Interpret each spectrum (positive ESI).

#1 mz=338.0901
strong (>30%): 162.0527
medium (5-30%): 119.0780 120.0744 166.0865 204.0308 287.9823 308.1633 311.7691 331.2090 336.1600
Unassigned. Observed at 2.5 min.

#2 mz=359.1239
strong (>30%): 105.0334 [C7H5O+] 180.0653 [C9H10NO3+ loss of C9H9NO3]
medium (5-30%): 181.0689
Ion formula C18H19N2O6+; adduct and structure open. Likely class: Benzene and substituted derivatives. Observed at 3.0 min.

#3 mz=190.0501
strong (>30%): 162.0552 [C9H8NO2+ loss of CO] 190.0501 [C10H8NO3+ (precursor)]
medium (5-30%): 144.0448 [C9H6NO+ loss of CH2O2]
weak (<5%): 116.0506 [C8H6N+ loss of C2H2O3] 163.0598
Ion formula C10H8NO3+; adduct and structure open. Likely class: Quinolines and derivatives. Observed at 3.1 min.

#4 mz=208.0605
strong (>30%): 162.0548 [C9H8NO2+ loss of CH2O2] 208.0603 [C10H10NO4+ (precursor)]
medium (5-30%): 163.0589 190.0498 [C10H8NO3+ loss of H2O]
weak (<5%): 144.0454 [C9H6NO+ loss of CH2O2 + H2O]
Ion formula C10H10NO4+; adduct and structure open. Observed at 3.1 min.

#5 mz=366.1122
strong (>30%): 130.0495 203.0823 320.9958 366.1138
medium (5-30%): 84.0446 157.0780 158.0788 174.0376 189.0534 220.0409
No confident match or formula. Observed at 3.1 min.

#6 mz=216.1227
strong (>30%): 95.0846 [C7H11+ loss of C3H7NO4] 123.0814 [C8H11O+ loss of C2H7NO3] 130.0850 [C6H12NO2+ loss of C4H6O2] 141.0924 [C8H13O2+ loss of C2H5NO2] 159.1029 [C8H15O3+ loss of C2H3NO] 216.1249 [C10H18NO4+ (precursor)]
medium (5-30%): 76.0401 [C2H6NO2+ loss of C8H12O2] 86.0957 [C5H12N+ loss of C5H6O4] 154.1189 198.1116 [C10H16NO3+ loss of H2O]
C10H18NO4+; most likely C10H17NO4 as [M+H]+. No structure assigned. Observed at 3.2 min.

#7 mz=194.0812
strong (>30%): 76.0391 [C2H6NO2+ loss of C8H6O] 91.0542 [C7H7+ benzyl/tropylium] 194.0811 [C10H12NO3+ (precursor)]
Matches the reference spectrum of Phenylacetylglycine. Formula C10H11NO3, ion [M+H]+, structure O=C(O)CNC(=O)Cc1ccccc1. Isomers are not excluded. Belongs to Organic acids and derivatives > Carboxylic acids and derivatives. Observed at 3.2 min.

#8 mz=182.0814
strong (>30%): 107.0499 [C7H7O+ loss of C2H5NO2] 182.0817 [C9H12NO3+ (precursor)]
medium (5-30%): 76.0379 [C2H6NO2+ loss of C7H6O] 81.0707 [C6H9+ loss of C3H3NO3] 115.9817 136.0782 137.0751 141.9621 154.0836 159.9703
Ion formula C9H12NO3+; adduct and structure open. Observed at 3.2 min.

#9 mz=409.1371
strong (>30%): 216.0632 [C10H11NNaO3+ loss of C10H11NO3]
medium (5-30%): 136.0618 [C4H10NO4+] 162.0412 217.0670 281.0993 [C12H18NaO6+ loss of C8H4N2]
Ion formula C20H22N2NaO6+; adduct and structure open. Another ion of the same compound would help confirm this. Observed at 3.2 min.

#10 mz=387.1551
strong (>30%): 194.0811 [C10H12NO3+ loss of C10H11NO3]
medium (5-30%): 76.0394 [C2H6NO2+] 91.0537 [C7H7+] 195.0843 216.0620
weak (<5%): 192.1051
Ion formula C20H23N2O6+; adduct and structure open. Observed at 3.2 min.

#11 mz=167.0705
strong (>30%): 121.0644 [C8H9O+ loss of CH2O2]
medium (5-30%): 107.0850 122.0675 149.0951 162.0162 167.0704 [C9H11O3+ (precursor)]
C9H11O3+; most likely C9H10O3 as [M+H]+. No structure assigned. Observed at 3.4 min.

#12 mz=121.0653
strong (>30%): 121.0645 [C8H9O+ (precursor)]
medium (5-30%): 93.0691 [C7H9+ loss of CO] 105.0412
weak (<5%): 79.0561 91.0538 [C7H7+ loss of CH2O] 103.0511
Ion formula C8H9O+; adduct and structure open. Observed at 3.4 min.

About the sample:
Sample origin: Mus musculus
Mass spectrometer: Bruker impact HD (Q-TOF)
Preparation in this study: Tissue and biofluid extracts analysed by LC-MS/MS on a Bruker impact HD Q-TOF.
Sample metadata: material: urine; treatment: poly(I:C) (maternal immune stimulation); time: embryonic day 17.5
Project: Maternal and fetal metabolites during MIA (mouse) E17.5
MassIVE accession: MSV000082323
